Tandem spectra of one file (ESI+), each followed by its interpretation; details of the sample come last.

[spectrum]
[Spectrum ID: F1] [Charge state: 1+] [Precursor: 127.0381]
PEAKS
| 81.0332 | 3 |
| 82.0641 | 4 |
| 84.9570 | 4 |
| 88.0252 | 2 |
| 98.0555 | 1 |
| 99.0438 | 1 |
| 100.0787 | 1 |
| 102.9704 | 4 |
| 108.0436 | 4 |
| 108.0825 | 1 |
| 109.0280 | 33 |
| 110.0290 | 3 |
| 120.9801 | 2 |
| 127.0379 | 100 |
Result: Ion formula C6H7O3+; adduct and structure open. RT 117 s.
Peak assignments: 81.0332 = C5H5O+ (loss of CH2O2); 109.0280 = C6H5O2+ (loss of H2O); 127.0379 = C6H7O3+ (precursor)

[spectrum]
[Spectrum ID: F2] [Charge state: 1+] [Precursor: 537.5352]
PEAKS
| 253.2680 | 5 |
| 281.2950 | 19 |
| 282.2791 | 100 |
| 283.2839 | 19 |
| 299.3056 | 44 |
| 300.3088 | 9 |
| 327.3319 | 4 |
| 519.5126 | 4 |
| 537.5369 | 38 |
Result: C34H69N2O2+; most likely C34H68N2O2 as [M+H]+. No structure assigned. Likely class: Fatty Acyls. RT 442 s.
Peak assignments: 281.2950 = C18H37N2+; 282.2791 = C18H36NO+; 299.3056 = C18H39N2O+; 537.5369 = C34H69N2O2+ (precursor)
Chance of each structure for C34H68N2O2 [M+H]+: N-[2-(hexadecanoylamino)ethyl]hexadecanamide, CCCCCCCCCCCCCCCC(=O)NCCNC(=O)CCCCCCCCCCCCCCC: 60%; none of these: 40%

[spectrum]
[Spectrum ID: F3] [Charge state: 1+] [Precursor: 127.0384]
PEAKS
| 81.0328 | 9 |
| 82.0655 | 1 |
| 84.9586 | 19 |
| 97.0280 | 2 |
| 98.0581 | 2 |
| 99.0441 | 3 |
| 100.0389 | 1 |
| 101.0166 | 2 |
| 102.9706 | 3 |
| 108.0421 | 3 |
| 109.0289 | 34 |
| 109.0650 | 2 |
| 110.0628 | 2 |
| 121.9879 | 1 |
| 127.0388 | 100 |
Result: Ion formula C6H7O3+; adduct and structure open. RT 82 s.
Peak assignments: 81.0328 = C5H5O+ (loss of CH2O2); 97.0280 = C5H5O2+ (loss of CH2O); 99.0441 = C5H7O2+ (loss of CO); 109.0289 = C6H5O2+ (loss of H2O); 127.0388 = C6H7O3+ (precursor)

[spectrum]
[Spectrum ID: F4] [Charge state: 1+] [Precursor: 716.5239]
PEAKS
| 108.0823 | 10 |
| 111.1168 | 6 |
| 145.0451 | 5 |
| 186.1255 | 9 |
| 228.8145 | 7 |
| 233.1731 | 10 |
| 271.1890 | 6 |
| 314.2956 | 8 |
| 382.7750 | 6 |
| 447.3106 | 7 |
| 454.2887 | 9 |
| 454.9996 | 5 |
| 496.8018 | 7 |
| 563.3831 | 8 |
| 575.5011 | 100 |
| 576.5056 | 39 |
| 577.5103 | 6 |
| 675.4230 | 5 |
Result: Level 3: PE 34:2 | C39H74NO8P | [M+H]+. RT 460 s.
Peak assignments: 111.1168 = C8H15+; 186.1255 = C13H16N+; 233.1731 = C12H25O4+; 271.1890 = C15H27O4+; 454.2887 = C21H45NO7P+; 575.5011 = C37H67O4+

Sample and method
Mass spectrometer: maXis 4G
Run type: blank
Dataset: AMG Bloom Attack
